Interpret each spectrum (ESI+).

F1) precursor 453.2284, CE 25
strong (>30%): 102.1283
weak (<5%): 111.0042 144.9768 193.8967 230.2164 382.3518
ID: Not annotated. Retention 980 s.

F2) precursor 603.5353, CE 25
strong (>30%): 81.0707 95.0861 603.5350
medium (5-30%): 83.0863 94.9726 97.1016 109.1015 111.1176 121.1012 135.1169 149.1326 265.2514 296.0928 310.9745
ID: C39H71O4+; most likely C39H72O5 as [M+H-H2O]+. No structure assigned. Class: Glycerolipids. Confidence 0.97. Retention 983 s.
Fragment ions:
m/z 603.5350 precursor
m/z 149.1326 C11H17+
m/z 135.1169 C10H15+
m/z 121.1012 C9H13+
m/z 111.1176 C8H15+
m/z 109.1015 C8H13+
m/z 97.1016 C7H13+
m/z 95.0861 C7H11+
m/z 83.0863 C6H11+
m/z 81.0707 C6H9+

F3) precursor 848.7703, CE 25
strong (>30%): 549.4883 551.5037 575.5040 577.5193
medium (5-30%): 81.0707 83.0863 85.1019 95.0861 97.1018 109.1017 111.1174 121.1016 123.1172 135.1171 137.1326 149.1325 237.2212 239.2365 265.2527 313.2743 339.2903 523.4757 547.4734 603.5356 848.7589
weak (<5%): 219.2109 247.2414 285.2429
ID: triacylglycerol; TG 50:2; C53H98O6; [M+NH4]+. Retention 983 s.
Fragment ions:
m/z 547.4734 C35H63O4+
m/z 523.4757 C33H63O4+
m/z 339.2903 C21H39O3+
m/z 313.2743 C19H37O3+
m/z 149.1325 C11H17+
m/z 137.1326 C10H17+
m/z 135.1171 C10H15+
m/z 123.1172 C9H15+
m/z 121.1016 C9H13+
m/z 111.1174 C8H15+
m/z 109.1017 C8H13+
m/z 97.1018 C7H13+
m/z 95.0861 C7H11+
m/z 85.1019 C6H13+
m/z 83.0863 C6H11+
m/z 81.0707 C6H9+

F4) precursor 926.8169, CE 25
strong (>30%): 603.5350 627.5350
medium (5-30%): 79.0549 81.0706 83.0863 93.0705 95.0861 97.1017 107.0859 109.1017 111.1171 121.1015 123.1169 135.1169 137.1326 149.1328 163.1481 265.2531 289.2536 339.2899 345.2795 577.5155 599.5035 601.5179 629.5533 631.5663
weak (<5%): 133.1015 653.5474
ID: triacylglycerol; TG 56:5; C59H104O6; [M+NH4]+. Retention 983 s.
Fragment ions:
m/z 629.5533 C41H73O4+
m/z 345.2795 C23H37O2+
m/z 289.2536 C20H33O+
m/z 265.2531 C18H33O+
m/z 163.1481 C12H19+
m/z 149.1328 C11H17+
m/z 137.1326 C10H17+
m/z 135.1169 C10H15+
m/z 133.1015 C10H13+
m/z 123.1169 C9H15+
m/z 121.1015 C9H13+
m/z 111.1171 C8H15+
m/z 109.1017 C8H13+
m/z 107.0859 C8H11+
m/z 97.1017 C7H13+
m/z 95.0861 C7H11+
m/z 93.0705 C7H9+
m/z 83.0863 C6H11+
m/z 81.0706 C6H9+
m/z 79.0549 C6H7+

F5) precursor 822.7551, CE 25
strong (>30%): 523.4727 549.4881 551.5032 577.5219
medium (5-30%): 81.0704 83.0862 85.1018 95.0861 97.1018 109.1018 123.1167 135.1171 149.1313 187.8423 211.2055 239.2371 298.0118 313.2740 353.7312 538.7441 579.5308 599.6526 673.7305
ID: triacylglycerol; TG 48:1; C51H96O6; [M+NH4]+. Retention 985 s.
Fragment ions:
m/z 599.6526 C43H83+
m/z 577.5219 C37H69O4+
m/z 135.1171 C10H15+
m/z 123.1167 C9H15+
m/z 109.1018 C8H13+
m/z 97.1018 C7H13+
m/z 95.0861 C7H11+
m/z 85.1018 C6H13+
m/z 83.0862 C6H11+
m/z 81.0704 C6H9+

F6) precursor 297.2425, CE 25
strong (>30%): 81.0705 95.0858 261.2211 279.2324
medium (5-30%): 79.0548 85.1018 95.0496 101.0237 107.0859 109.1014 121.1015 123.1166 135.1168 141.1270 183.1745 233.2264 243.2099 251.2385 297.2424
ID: The ion is C18H33O3+. Confidence 1.00. Retention 986 s.
Fragment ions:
m/z 297.2424 precursor
m/z 279.2324 C18H31O2+ loss of H2O
m/z 251.2385 C17H31O+ loss of CH2O2
m/z 183.1745 C12H23O+ loss of C6H10O2
m/z 135.1168 C10H15+ loss of C8H18O3
m/z 123.1166 C9H15+ loss of C9H18O3
m/z 121.1015 C9H13+ loss of C9H20O3
m/z 109.1014 C8H13+ loss of C10H20O3
m/z 107.0859 C8H11+ loss of C10H22O3
m/z 101.0237 C4H5O3+ loss of C14H28
m/z 95.0858 C7H11+
m/z 95.0496 C6H7O+
m/z 85.1018 C6H13+
m/z 81.0705 C6H9+
m/z 79.0548 C6H7+

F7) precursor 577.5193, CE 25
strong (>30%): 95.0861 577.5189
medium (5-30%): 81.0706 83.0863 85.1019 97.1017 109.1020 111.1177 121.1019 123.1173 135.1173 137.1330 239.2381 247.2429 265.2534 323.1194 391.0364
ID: The ion is C37H69O4+. Class: Glycerolipids. Confidence 1.00. Retention 988 s.
Fragment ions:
m/z 577.5189 precursor
m/z 265.2534 C18H33O+
m/z 247.2429 C18H31+
m/z 239.2381 C16H31O+
m/z 137.1330 C10H17+
m/z 135.1173 C10H15+
m/z 123.1173 C9H15+
m/z 121.1019 C9H13+
m/z 111.1177 C8H15+
m/z 109.1020 C8H13+
m/z 97.1017 C7H13+
m/z 95.0861 C7H11+
m/z 85.1019 C6H13+
m/z 83.0863 C6H11+
m/z 81.0706 C6H9+

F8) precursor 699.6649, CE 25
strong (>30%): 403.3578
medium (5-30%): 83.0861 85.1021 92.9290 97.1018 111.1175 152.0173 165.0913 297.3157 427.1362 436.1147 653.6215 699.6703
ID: Level 4: C47H86O3 | [M+H]+. Retention 989 s.
Fragment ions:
m/z 699.6703 precursor
m/z 403.3578 C27H47O2+
m/z 165.0913 C10H13O2+
m/z 111.1175 C8H15+
m/z 97.1018 C7H13+
m/z 85.1021 C6H13+
m/z 83.0861 C6H11+

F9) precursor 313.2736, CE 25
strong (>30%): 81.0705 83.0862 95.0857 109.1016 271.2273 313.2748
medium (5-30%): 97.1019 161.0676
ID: The ion is C19H37O3+. Class: Glycerolipids. May be an in-source fragment. Confidence 1.00. Retention 989 s.
Fragment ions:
m/z 313.2748 precursor
m/z 271.2273 C16H31O3+ loss of C3H6
m/z 109.1016 C8H13+
m/z 97.1019 C7H13+
m/z 95.0857 C7H11+
m/z 83.0862 C6H11+
m/z 81.0705 C6H9+

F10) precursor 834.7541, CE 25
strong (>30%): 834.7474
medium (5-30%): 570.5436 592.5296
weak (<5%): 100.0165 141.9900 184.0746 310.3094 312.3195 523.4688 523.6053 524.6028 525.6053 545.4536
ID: No annotation. Retention 991 s.

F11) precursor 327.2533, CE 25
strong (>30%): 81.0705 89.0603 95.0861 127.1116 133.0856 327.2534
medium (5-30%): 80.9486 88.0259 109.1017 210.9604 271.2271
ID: The ion is C19H35O4+. Confidence 1.00. Retention 992 s.
Fragment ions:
m/z 327.2534 precursor
m/z 127.1116 C8H15O+
m/z 109.1017 C8H13+
m/z 95.0861 C7H11+
m/z 81.0705 C6H9+

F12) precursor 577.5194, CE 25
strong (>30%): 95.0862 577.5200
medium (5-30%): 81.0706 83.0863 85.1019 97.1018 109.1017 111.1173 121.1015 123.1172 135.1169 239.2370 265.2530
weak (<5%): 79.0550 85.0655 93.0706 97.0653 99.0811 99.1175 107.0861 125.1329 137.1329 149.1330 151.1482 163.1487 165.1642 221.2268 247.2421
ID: The ion is C37H69O4+. Class: Glycerolipids. Confidence 1.00. Retention 995 s.
Fragment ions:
m/z 577.5200 precursor
m/z 221.2268 C16H29+
m/z 165.1642 C12H21+
m/z 163.1487 C12H19+
m/z 151.1482 C11H19+
m/z 149.1330 C11H17+
m/z 137.1329 C10H17+
m/z 135.1169 C10H15+
m/z 125.1329 C9H17+
m/z 123.1172 C9H15+
m/z 121.1015 C9H13+
m/z 111.1173 C8H15+
m/z 109.1017 C8H13+
m/z 107.0861 C8H11+
m/z 97.1018 C7H13+
m/z 95.0862 C7H11+
m/z 93.0706 C7H9+
m/z 85.1019 C6H13+
m/z 83.0863 C6H11+
m/z 81.0706 C6H9+
m/z 79.0550 C6H7+

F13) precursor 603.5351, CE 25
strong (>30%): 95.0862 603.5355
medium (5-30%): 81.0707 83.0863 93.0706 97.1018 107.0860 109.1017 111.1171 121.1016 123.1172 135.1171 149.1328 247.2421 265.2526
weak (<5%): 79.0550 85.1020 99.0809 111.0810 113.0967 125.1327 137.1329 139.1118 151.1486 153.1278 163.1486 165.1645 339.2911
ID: The ion is C39H71O4+. Class: Glycerolipids. Confidence 1.00. Retention 995 s.
Fragment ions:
m/z 603.5355 precursor
m/z 339.2911 C21H39O3+
m/z 165.1645 C12H21+
m/z 163.1486 C12H19+
m/z 153.1278 C10H17O+
m/z 151.1486 C11H19+
m/z 149.1328 C11H17+
m/z 139.1118 C9H15O+
m/z 137.1329 C10H17+
m/z 135.1171 C10H15+
m/z 125.1327 C9H17+
m/z 123.1172 C9H15+
m/z 121.1016 C9H13+
m/z 113.0967 C7H13O+
m/z 111.1171 C8H15+
m/z 111.0810 C7H11O+
m/z 109.1017 C8H13+
m/z 107.0860 C8H11+
m/z 99.0809 C6H11O+
m/z 97.1018 C7H13+
m/z 95.0862 C7H11+
m/z 93.0706 C7H9+
m/z 85.1020 C6H13+
m/z 83.0863 C6H11+
m/z 81.0707 C6H9+
m/z 79.0550 C6H7+

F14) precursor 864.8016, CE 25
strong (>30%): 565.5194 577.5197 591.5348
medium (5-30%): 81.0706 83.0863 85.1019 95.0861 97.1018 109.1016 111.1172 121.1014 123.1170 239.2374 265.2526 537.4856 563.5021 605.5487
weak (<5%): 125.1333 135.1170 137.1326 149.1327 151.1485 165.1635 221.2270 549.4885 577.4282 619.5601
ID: [M+NH4]+ of TG 51:1, C54H102O6 (rule-based lipid annotation). Retention 1000 s.
Fragment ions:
m/z 239.2374 C16H31O+
m/z 151.1485 C11H19+
m/z 123.1170 C9H15+
m/z 121.1014 C9H13+
m/z 111.1172 C8H15+
m/z 109.1016 C8H13+
m/z 97.1018 C7H13+
m/z 95.0861 C7H11+
m/z 85.1019 C6H13+
m/z 83.0863 C6H11+
m/z 81.0706 C6H9+

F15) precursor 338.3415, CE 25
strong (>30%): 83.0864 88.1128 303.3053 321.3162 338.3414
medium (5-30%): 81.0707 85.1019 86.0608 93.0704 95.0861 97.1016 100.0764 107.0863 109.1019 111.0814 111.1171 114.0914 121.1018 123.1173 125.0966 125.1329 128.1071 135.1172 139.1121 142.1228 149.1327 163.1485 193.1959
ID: Level 4: C22H43NO | [M+H]+. Retention 1002 s.
Fragment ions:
m/z 338.3414 precursor
m/z 321.3162 C22H41O+ loss of NH3
m/z 303.3053 C22H39+ loss of H2O + NH3
m/z 193.1959 C14H25+ loss of C8H19NO
m/z 163.1485 C12H19+ loss of C10H25NO
m/z 149.1327 C11H17+ loss of C11H27NO
m/z 142.1228 C8H16NO+ loss of C14H28
m/z 139.1121 C9H15O+ loss of C13H29N
m/z 135.1172 C10H15+
m/z 128.1071 C7H14NO+
m/z 125.1329 C9H17+
m/z 125.0966 C8H13O+
m/z 123.1173 C9H15+
m/z 121.1018 C9H13+
m/z 114.0914 C6H12NO+
m/z 111.1171 C8H15+
m/z 111.0814 C7H11O+
m/z 109.1019 C8H13+
m/z 107.0863 C8H11+
m/z 100.0764 C5H10NO+
m/z 97.1016 C7H13+
m/z 95.0861 C7H11+
m/z 93.0704 C7H9+
m/z 88.1128 C5H14N+
m/z 86.0608 C4H8NO+
m/z 85.1019 C6H13+
m/z 83.0864 C6H11+
m/z 81.0707 C6H9+

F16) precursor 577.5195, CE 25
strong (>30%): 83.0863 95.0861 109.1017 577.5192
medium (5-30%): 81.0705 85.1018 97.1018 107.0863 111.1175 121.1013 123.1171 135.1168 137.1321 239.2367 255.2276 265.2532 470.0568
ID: The ion is C37H69O4+. Class: Glycerolipids. Confidence 1.00. Retention 1004 s.
Fragment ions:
m/z 577.5192 precursor
m/z 265.2532 C18H33O+
m/z 135.1168 C10H15+
m/z 123.1171 C9H15+
m/z 121.1013 C9H13+
m/z 111.1175 C8H15+
m/z 109.1017 C8H13+
m/z 107.0863 C8H11+
m/z 97.1018 C7H13+
m/z 95.0861 C7H11+
m/z 85.1018 C6H13+
m/z 83.0863 C6H11+
m/z 81.0705 C6H9+

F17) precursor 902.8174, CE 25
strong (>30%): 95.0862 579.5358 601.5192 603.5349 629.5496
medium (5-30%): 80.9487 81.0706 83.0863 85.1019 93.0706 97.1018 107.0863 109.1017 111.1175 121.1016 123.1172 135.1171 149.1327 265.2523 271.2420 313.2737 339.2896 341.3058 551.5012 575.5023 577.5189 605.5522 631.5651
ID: triacylglycerol; TG 54:3; C57H104O6; [M+NH4]+. Retention 1004 s.
Fragment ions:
m/z 605.5522 C39H73O4+
m/z 579.5358 C37H71O4+
m/z 341.3058 C21H41O3+
m/z 149.1327 C11H17+
m/z 135.1171 C10H15+
m/z 123.1172 C9H15+
m/z 121.1016 C9H13+
m/z 111.1175 C8H15+
m/z 109.1017 C8H13+
m/z 107.0863 C8H11+
m/z 97.1018 C7H13+
m/z 95.0862 C7H11+
m/z 93.0706 C7H9+
m/z 85.1019 C6H13+
m/z 83.0863 C6H11+
m/z 81.0706 C6H9+

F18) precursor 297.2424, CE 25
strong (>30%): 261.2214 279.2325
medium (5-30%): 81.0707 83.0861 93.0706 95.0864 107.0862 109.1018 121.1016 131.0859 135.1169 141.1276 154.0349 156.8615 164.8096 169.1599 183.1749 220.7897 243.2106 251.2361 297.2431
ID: The ion is C18H33O3+. Confidence 1.00. Retention 1005 s.
Fragment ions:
m/z 297.2431 precursor
m/z 279.2325 C18H31O2+ loss of H2O
m/z 183.1749 C12H23O+ loss of C6H10O2
m/z 169.1599 C11H21O+ loss of C7H12O2
m/z 141.1276 C9H17O+ loss of C9H16O2
m/z 135.1169 C10H15+ loss of C8H18O3
m/z 131.0859 C10H11+ loss of C8H22O3
m/z 121.1016 C9H13+ loss of C9H20O3
m/z 109.1018 C8H13+ loss of C10H20O3
m/z 107.0862 C8H11+ loss of C10H22O3
m/z 95.0864 C7H11+
m/z 93.0706 C7H9+
m/z 83.0861 C6H11+
m/z 81.0707 C6H9+

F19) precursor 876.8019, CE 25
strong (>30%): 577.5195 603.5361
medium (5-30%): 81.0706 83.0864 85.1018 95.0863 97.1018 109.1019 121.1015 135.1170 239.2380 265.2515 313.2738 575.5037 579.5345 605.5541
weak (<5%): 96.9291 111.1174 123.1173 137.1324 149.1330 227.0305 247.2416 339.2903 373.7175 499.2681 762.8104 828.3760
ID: Level 3: TG 52:2 | C55H102O6 | [M+NH4]+. Sum composition; the individual chains are not resolved. Retention 1006 s.
Fragment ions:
m/z 605.5541 C39H73O4+
m/z 603.5361 C39H71O4+
m/z 239.2380 C16H31O+
m/z 135.1170 C10H15+
m/z 123.1173 C9H15+
m/z 121.1015 C9H13+
m/z 111.1174 C8H15+
m/z 109.1019 C8H13+
m/z 97.1018 C7H13+
m/z 95.0863 C7H11+
m/z 85.1018 C6H13+
m/z 83.0864 C6H11+
m/z 81.0706 C6H9+

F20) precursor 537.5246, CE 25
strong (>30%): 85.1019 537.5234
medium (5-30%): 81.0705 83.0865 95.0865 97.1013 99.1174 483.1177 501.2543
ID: Formula only (level 4): ion C35H69O3+; adduct uncertain. Retention 1007 s.
Fragment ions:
m/z 537.5234 precursor
m/z 99.1174 C7H15+
m/z 97.1013 C7H13+
m/z 95.0865 C7H11+
m/z 85.1019 C6H13+
m/z 83.0865 C6H11+
m/z 81.0705 C6H9+

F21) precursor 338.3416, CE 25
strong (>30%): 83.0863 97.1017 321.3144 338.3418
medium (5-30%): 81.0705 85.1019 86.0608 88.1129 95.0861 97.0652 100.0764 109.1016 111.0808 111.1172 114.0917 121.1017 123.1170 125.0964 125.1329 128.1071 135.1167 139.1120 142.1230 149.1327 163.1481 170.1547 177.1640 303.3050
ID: C22H44NO+; most likely C22H43NO as [M+H]+. No structure assigned. Class: Fatty Acyls. Confidence 0.96. Retention 1009 s.
Fragment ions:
m/z 338.3418 precursor
m/z 177.1640 C13H21+ loss of C9H23NO
m/z 170.1547 C10H20NO+ loss of C12H24
m/z 163.1481 C12H19+ loss of C10H25NO
m/z 149.1327 C11H17+ loss of C11H27NO
m/z 142.1230 C8H16NO+ loss of C14H28
m/z 139.1120 C9H15O+ loss of C13H29N
m/z 135.1167 C10H15+
m/z 128.1071 C7H14NO+
m/z 125.1329 C9H17+
m/z 125.0964 C8H13O+
m/z 123.1170 C9H15+
m/z 121.1017 C9H13+
m/z 114.0917 C6H12NO+
m/z 111.1172 C8H15+
m/z 111.0808 C7H11O+
m/z 109.1016 C8H13+
m/z 100.0764 C5H10NO+
m/z 97.1017 C7H13+
m/z 97.0652 C6H9O+
m/z 95.0861 C7H11+
m/z 88.1129 C5H14N+
m/z 86.0608 C4H8NO+
m/z 85.1019 C6H13+
m/z 83.0863 C6H11+
m/z 81.0705 C6H9+

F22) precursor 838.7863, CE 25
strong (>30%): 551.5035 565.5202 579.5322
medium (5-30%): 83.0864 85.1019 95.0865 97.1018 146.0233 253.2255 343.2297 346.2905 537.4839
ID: [M+NH4]+ of TG 49:0, C52H100O6 (rule-based lipid annotation). Retention 1009 s.
Fragment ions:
m/z 565.5202 C36H69O4+
m/z 97.1018 C7H13+
m/z 95.0865 C7H11+
m/z 85.1019 C6H13+
m/z 83.0864 C6H11+

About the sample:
Organism or sample type: Homo sapiens
Acquired on: Thermo Q Exactive Orbitrap
Sample metadata: blank or medium control
Genotype: control shRNA (shNC)
Medium: DMEM with 10% fetal bovine serum
Extract: methanol-chloroform lipid extraction
Strain: RCC4
Method: positive ion mode
Material: renal cancer cells
Study: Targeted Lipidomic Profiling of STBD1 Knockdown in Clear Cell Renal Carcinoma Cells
